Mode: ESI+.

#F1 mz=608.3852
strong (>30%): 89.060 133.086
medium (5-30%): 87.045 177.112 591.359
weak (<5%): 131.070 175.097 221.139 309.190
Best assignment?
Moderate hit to HO-PEG13-OH, OCCOCCOCCOCCOCCOCCOCCOCCOCCOCCOCCOCCOCCO; C26H54O14 as [M+NH4]+. The formula is firmer than the structure. RT = 3.7 min.
Peak assignments: m/z 87.045 C4H7O2+ | m/z 89.060 C4H9O2+ | m/z 133.086 C6H13O3+ | m/z 177.112 C8H17O4+ | m/z 221.139 C10H21O5+ | m/z 309.190 C14H29O7+

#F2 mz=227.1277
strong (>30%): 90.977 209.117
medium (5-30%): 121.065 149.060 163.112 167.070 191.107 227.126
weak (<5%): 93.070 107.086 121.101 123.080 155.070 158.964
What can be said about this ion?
Likely formula C12H18O4 ([M+H]+, ion C12H19O4+). Estimated probability 0.99. RT = 3.6 min.
Peak assignments: m/z 121.065 C8H9O+ | m/z 121.101 C9H13+ | m/z 149.060 C9H9O2+ | m/z 155.070 C8H11O3+ | m/z 163.112 C11H15O+ | m/z 167.070 C9H11O3+ | m/z 191.107 C12H15O2+ | m/z 209.117 C12H17O3+ | m/z 227.126 precursor

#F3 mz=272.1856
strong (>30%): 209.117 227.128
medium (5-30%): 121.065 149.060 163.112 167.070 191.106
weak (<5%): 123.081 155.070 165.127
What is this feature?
Likely formula C14H22O4 ([M+NH4]+, ion C14H26NO4+). Estimated probability 0.98. RT = 3.6 min.
Peak assignments: m/z 121.065 C8H9O+ | m/z 149.060 C9H9O2+ | m/z 163.112 C11H15O+ | m/z 191.106 C12H15O2+ | m/z 209.117 C12H17O3+ | m/z 227.128 C12H19O4+

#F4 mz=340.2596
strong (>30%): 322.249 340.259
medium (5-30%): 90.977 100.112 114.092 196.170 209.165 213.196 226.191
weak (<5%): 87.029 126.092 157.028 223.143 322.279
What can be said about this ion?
Likely formula C18H33N3O3 ([M+H]+, ion C18H34N3O3+). Class: Lactams. Estimated probability 0.93. RT = 3.4 min.
Ranked candidates for C18H33N3O3 [M+H]+: O=C1CCCCCNC(=O)CCCCC(=O)NCCCCCCN1 (in silico): 0.18 | O=C1CCCCCNC(=O)CCCCCNC(=O)CCCCCN1: 0.16 | not listed: 0.66
Peak assignments: m/z 100.112 C6H14N+ | m/z 114.092 C6H12NO+ | m/z 126.092 C7H12NO+ | m/z 196.170 C12H22NO+ | m/z 209.165 C12H21N2O+ | m/z 213.196 C12H25N2O+ | m/z 223.143 C12H19N2O2+ | m/z 226.191 C12H24N3O+ | m/z 322.249 C18H32N3O2+ | m/z 340.259 precursor

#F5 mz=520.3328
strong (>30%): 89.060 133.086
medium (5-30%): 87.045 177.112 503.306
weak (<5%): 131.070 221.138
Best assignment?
undecaethylene glycol, C22H46O12, [M+NH4]+, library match (level 2). SMILES OCCOCCOCCOCCOCCOCCOCCOCCOCCOCCOCCO. RT = 3.5 min.
Peak assignments: m/z 87.045 C4H7O2+ | m/z 89.060 C4H9O2+ (*CCOCCO) | m/z 131.070 C6H11O3+ | m/z 133.086 C6H13O3+ (*CCOCCOCCO) | m/z 177.112 C8H17O4+ (*CCOCCOCCOCCO) | m/z 221.138 C10H21O5+ (*CCOCCOCCOCCOCCO) | m/z 503.306 C22H47O12+

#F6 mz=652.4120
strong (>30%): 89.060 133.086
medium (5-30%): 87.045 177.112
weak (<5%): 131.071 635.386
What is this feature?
Formula C28H58O15, ion [M+NH4]+. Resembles HO-PEG14-OH (OCCOCCOCCOCCOCCOCCOCCOCCOCCOCCOCCOCCOCCOCCO) but not peak for peak; possibly an isomer. RT = 3.7 min.
Peak assignments: m/z 87.045 C4H7O2+ | m/z 89.060 C4H9O2+ | m/z 131.071 C6H11O3+ | m/z 133.086 C6H13O3+ | m/z 177.112 C8H17O4+ | m/z 635.386 C28H59O15+

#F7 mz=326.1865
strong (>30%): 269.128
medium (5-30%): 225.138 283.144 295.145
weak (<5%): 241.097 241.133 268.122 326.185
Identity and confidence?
Likely formula C19H23N3O2 ([M+H]+, ion C19H24N3O2+). Estimated probability 1.00. RT = 3.7 min.
Peak assignments: m/z 225.138 C15H17N2+ | m/z 269.128 C16H17N2O2+ | m/z 283.144 C17H19N2O2+ | m/z 295.145 C18H19N2O2+ | m/z 326.185 precursor

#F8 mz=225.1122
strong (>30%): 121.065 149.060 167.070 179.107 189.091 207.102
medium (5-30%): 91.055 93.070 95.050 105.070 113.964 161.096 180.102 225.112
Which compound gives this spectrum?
Ion formula C12H17O4+; adduct and structure open. Estimated probability 1.00. RT = 3.3 min.
Peak assignments: m/z 91.055 C7H7+ | m/z 93.070 C7H9+ | m/z 95.050 C6H7O+ | m/z 105.070 C8H9+ | m/z 121.065 C8H9O+ | m/z 149.060 C9H9O2+ | m/z 161.096 C11H13O+ | m/z 167.070 C9H11O3+ | m/z 179.107 C11H15O2+ | m/z 189.091 C12H13O2+ | m/z 207.102 C12H15O3+ | m/z 225.112 precursor

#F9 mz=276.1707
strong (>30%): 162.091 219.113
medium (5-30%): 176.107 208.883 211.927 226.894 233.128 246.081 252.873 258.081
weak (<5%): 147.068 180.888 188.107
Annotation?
[M+H]+ of C15H21N3O2. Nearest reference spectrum Physostigmine, CN=C(O)Oc1ccc2c(c1)C1(C)CCN(C)C1N2C; the fit is partial, so an isomer is as likely. RT = 3.3 min.
Peak assignments: m/z 162.091 C10H12NO+ | m/z 176.107 C11H14NO+ | m/z 188.107 C12H14NO+ | m/z 219.113 C12H15N2O2+ | m/z 233.128 C13H17N2O2+

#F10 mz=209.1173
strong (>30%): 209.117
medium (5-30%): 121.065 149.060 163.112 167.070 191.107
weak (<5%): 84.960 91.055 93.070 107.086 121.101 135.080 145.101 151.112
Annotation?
Ion formula C12H17O3+; adduct and structure open. Estimated probability 1.00. RT = 3.4 min.
Peak assignments: m/z 91.055 C7H7+ | m/z 93.070 C7H9+ | m/z 107.086 C8H11+ | m/z 121.065 C8H9O+ | m/z 121.101 C9H13+ | m/z 135.080 C9H11O+ | m/z 145.101 C11H13+ | m/z 149.060 C9H9O2+ | m/z 151.112 C10H15O+ | m/z 163.112 C11H15O+ | m/z 167.070 C9H11O3+ | m/z 191.107 C12H15O2+ | m/z 209.117 precursor

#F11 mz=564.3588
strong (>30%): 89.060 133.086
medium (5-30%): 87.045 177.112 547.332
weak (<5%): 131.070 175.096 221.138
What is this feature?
Neutral formula C24H50O13 ([M+NH4]+); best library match dodecaethylene glycol, SMILES C(COCCOCCOCCO)OCCOCCOCCOCCOCCOCCOCCOCCO. RT = 3.6 min.
Peak assignments: m/z 87.045 C4H7O2+ | m/z 89.060 C4H9O2+ (*CCOCCO) | m/z 131.070 C6H11O3+ | m/z 133.086 C6H13O3+ (*CCOCCOCCO) | m/z 175.096 C8H15O4+ | m/z 177.112 C8H17O4+ (*CCOCCOCCOCCO) | m/z 221.138 C10H21O5+ (*CCOCCOCCOCCOCCO) | m/z 547.332 C24H51O13+

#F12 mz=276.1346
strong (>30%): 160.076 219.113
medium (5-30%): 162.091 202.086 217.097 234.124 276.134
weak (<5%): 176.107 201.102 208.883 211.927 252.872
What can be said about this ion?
Best ion formula, uncertain: C14H18N3O3+. Estimated probability 0.57. RT = 3.7 min.
Peak assignments: m/z 160.076 C10H10NO+ | m/z 162.091 C10H12NO+ | m/z 202.086 C12H12NO2+ | m/z 217.097 C12H13N2O2+ | m/z 219.113 C12H15N2O2+ | m/z 234.124 C12H16N3O2+ | m/z 276.134 precursor

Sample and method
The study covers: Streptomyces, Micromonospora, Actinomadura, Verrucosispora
Mass spectrometer: Q Exactive
Material: bacterial culture crude extract
Method: Q Exactive, C18, positive mode
Medium: medium A1
Time: 7 days
Extract: ethyl acetate
Strain: PTE-066
Title: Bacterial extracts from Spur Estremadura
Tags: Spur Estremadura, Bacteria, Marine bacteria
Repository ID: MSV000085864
